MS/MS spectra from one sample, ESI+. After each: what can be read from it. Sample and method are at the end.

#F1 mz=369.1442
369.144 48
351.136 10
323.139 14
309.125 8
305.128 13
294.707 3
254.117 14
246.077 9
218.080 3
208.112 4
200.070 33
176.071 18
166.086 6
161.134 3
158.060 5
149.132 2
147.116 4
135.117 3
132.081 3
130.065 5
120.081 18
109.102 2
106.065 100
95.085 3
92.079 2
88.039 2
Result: Assigned ions: 200.070 C12H10NO2+, 106.065 C7H8N+. Ion C20H21N2O5+, likely [M+H]+ of C20H20N2O5; structure open. Class: Carboxylic acids and derivatives. Confidence 0.98. Elutes at 742 s.
Possible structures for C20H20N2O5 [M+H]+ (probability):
  O=C(O)CC(N=Cc1ccccc1)C(=O)NC(Cc1ccccc1)C(=O)O (in silico): 0.13
  O=C(O)CC1NC(c2ccccc2)N(C(Cc2ccccc2)C(=O)O)C1=O (in silico): 0.05
  none of these: 0.82

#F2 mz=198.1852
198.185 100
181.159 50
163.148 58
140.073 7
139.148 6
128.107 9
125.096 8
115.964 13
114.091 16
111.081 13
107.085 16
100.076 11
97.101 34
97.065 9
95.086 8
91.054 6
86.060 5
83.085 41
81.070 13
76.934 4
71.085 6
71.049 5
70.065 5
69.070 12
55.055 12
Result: Assigned ions: 181.159 C12H21O+, 163.148 C12H19+, 97.101 C7H13+, 83.085 C6H11+. Ion formula C12H24NO+; adduct and structure open. Confidence 1.00. Elutes at 753 s.

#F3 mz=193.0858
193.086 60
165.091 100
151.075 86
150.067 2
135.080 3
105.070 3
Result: Peaks explained: 165.091 C10H13O2+, 151.075 C9H11O2+. Ion formula C11H13O3+; adduct and structure open. Class: Phenylpropanoic acids. Confidence 1.00. Elutes at 770 s.

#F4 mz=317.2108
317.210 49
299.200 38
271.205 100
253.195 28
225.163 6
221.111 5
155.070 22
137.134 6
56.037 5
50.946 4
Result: Assigned ions: 299.200 C20H27O2+, 271.205 C19H27O+, 253.195 C19H25+, 225.163 C17H21+, 155.070 C8H11O3+. Ion formula C20H29O3+; adduct and structure open. Confidence 0.99. Elutes at 771 s.

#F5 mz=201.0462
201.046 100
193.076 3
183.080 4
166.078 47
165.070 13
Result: Ion formula C13H10Cl+; adduct and structure open. Class: Benzene and substituted derivatives. Confidence 1.00. Elutes at 775 s.

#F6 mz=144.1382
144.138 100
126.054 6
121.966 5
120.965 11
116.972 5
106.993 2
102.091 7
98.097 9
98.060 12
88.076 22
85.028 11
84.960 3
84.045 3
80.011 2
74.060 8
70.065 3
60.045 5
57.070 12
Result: Fragments: 102.091 C5H12NO+, 98.097 C6H12N+, 88.076 C4H10NO+, 74.060 C3H8NO+, 60.045 C2H6NO+, 57.070 C4H9+. Ion C8H18NO+, likely [M+H]+ of C8H17NO; structure open. Confidence 0.98. Elutes at 785 s.
Possible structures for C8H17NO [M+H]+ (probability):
  Octanamide, CCCCCCCC(N)=O: 0.49
  none of these: 0.51

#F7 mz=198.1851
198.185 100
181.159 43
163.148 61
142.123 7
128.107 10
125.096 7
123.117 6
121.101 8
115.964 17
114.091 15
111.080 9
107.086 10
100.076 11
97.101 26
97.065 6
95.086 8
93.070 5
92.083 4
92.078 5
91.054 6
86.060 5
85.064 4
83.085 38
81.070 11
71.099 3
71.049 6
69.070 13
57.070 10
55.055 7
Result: Fragments: 181.159 C12H21O+, 163.148 C12H19+. Ion formula C12H24NO+; adduct and structure open. Confidence 1.00. Elutes at 788 s.

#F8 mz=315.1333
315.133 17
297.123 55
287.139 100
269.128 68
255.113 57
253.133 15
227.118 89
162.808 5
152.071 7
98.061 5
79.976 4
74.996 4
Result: Ion C17H19N2O4+, likely [M+H]+ of C17H18N2O4; structure open. Confidence 0.96. Elutes at 788 s.

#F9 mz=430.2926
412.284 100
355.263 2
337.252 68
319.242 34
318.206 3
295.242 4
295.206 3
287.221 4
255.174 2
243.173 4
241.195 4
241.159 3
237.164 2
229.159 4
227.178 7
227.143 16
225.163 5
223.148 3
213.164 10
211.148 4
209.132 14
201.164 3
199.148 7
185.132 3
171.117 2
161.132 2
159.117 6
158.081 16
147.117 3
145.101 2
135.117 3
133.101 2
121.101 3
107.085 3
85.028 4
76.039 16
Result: Fragments: 412.284 C26H38NO3+, 337.252 C24H33O+, 319.242 C24H31+, 227.143 C16H19O+, 158.081 C7H12NO3+, 76.039 C2H6NO2+. Putatively glycocholic acid (C26H43NO6, [M+H-2H2O]+): O=C(CCC(C)C1CCC2C3C(O)CC4CC(O)CCC4(C)C3CC(O)C12C)NCC(=O)O. Elutes at 797 s.

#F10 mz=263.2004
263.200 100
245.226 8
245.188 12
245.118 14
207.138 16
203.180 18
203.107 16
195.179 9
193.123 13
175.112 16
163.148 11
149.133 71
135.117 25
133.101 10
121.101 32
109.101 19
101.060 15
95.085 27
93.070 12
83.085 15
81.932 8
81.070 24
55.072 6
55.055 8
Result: Fragments: 149.133 C11H17+, 135.117 C10H15+, 121.101 C9H13+, 109.101 C8H13+, 95.085 C7H11+, 81.070 C6H9+. Ion formula C17H27O2+; adduct and structure open. Confidence 1.00. Elutes at 800 s.

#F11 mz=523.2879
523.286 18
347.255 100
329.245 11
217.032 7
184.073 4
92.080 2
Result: Main product ions: 347.255 C20H36NaO3+, 329.245 C20H34NaO2+. Ion C26H44NaO9+, likely [M+Na]+ of C26H44O9; structure open. Confidence 0.98. Elutes at 803 s.

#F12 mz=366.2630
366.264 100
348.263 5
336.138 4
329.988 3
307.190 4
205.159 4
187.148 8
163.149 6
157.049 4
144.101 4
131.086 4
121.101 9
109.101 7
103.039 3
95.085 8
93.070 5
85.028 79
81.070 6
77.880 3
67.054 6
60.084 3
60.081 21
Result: Assigned ions: 121.101 C9H13+, 85.028 C4H5O2+, 60.081 C3H10N+. Fragments are those of a acylcarnitine. Mass fits CAR 14:3, C21H35NO4, as [M+H]+. Elutes at 803 s.

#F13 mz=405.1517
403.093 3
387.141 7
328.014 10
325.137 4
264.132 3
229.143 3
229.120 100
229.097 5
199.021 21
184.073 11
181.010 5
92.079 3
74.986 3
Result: Fragment formulas: 387.141 C19H24NaO7+, 229.120 C13H18NaO2+, 199.021 C6H8NaO6+, 181.010 C6H6NaO5+. Ion C19H26NaO8+, likely [M+Na]+ of C19H26O8; structure open. Class: Organooxygen compounds. Confidence 0.96. Elutes at 808 s.
Possible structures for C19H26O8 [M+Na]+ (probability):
  CC(C)Cc1ccc(C(C)C(=O)OC2OC(C(=O)O)C(O)C(O)C2O)cc1: 0.48
  none of these: 0.52

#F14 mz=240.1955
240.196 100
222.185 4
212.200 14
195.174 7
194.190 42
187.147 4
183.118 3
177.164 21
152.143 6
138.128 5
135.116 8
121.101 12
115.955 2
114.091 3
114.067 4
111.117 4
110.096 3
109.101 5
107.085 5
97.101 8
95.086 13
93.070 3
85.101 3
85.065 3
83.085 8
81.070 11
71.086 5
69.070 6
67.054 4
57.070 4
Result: Assigned ions: 212.200 C13H26NO+, 194.190 C13H24N+, 177.164 C13H21+, 121.101 C9H13+, 95.086 C7H11+, 81.070 C6H9+. Ion formula C14H26NO2+; adduct and structure open. Confidence 1.00. Elutes at 808 s.
Possible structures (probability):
  14-amino-14-oxotetradecanoic acid, NC(=O)CCCCCCCCCCCCC(=O)O as [M+H-H2O]+ (in silico): 0.11
  azacyclopentadecane-2,15-dione, O=C1CCCCCCCCCCCCC(=O)N1 as [M+H]+: 0.09
  13-cyanotridecanoic acid, N#CCCCCCCCCCCCCC(=O)O as [M+H]+: 0.05
  none of these: 0.75

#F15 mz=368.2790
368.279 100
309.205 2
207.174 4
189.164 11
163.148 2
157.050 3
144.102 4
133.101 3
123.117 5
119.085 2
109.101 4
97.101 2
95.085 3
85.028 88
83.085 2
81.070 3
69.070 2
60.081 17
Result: Assigned ions: 85.028 C4H5O2+, 60.081 C3H10N+. acylcarnitine; CAR 14:2; C21H37NO4; [M+H]+. Elutes at 809 s.

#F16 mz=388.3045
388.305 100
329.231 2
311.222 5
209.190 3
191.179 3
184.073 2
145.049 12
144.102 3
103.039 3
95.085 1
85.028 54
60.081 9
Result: Fragments: 311.222 C18H31O4+, 145.049 C6H9O4+, 85.028 C4H5O2+, 60.081 C3H10N+. [M+H]+ of CAR 14:0;O, C21H41NO5 (rule-based lipid annotation). Elutes at 809 s.

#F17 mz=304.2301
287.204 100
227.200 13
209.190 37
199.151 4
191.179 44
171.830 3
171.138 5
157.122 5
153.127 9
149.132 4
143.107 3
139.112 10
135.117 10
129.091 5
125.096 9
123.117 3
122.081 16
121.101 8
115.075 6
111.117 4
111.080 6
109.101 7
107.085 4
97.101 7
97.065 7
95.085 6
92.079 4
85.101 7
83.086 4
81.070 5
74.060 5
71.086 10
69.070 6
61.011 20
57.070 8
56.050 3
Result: Main product ions: 287.204 C16H31O2S+, 209.190 C14H25O+, 191.179 C14H23+. Ion formula C16H34NO2S+; adduct and structure open. Confidence 0.92. Elutes at 810 s.

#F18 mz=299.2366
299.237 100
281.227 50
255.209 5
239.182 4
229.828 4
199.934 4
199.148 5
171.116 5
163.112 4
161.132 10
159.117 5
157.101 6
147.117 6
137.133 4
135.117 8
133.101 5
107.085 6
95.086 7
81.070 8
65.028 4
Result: Assigned ions: 281.227 C21H29+, 161.132 C12H17+, 135.117 C10H15+, 81.070 C6H9+. Ion formula C21H31O+; adduct and structure open. Class: Steroids and steroid derivatives. Confidence 1.00. Elutes at 810 s.
Possible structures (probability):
  pregnenolone, CC(=O)C1CCC2C3CC=C4CC(O)CCC4(C)C3CCC12C as [M+H-H2O]+: 0.22
  CC(=O)C1CCC2C3C=CC4=CCCCC4(C)C3CCC12C as [M+H]+: 0.19
  Cyclopregnol, CC(=O)C1CCC2C3CC(O)C45CC4CCC5(C)C3CCC12C as [M+H-H2O]+: 0.06
  none of these: 0.53

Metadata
Sample origin: Homo sapiens
Material: plasma (reference material SRM 1950)
Method: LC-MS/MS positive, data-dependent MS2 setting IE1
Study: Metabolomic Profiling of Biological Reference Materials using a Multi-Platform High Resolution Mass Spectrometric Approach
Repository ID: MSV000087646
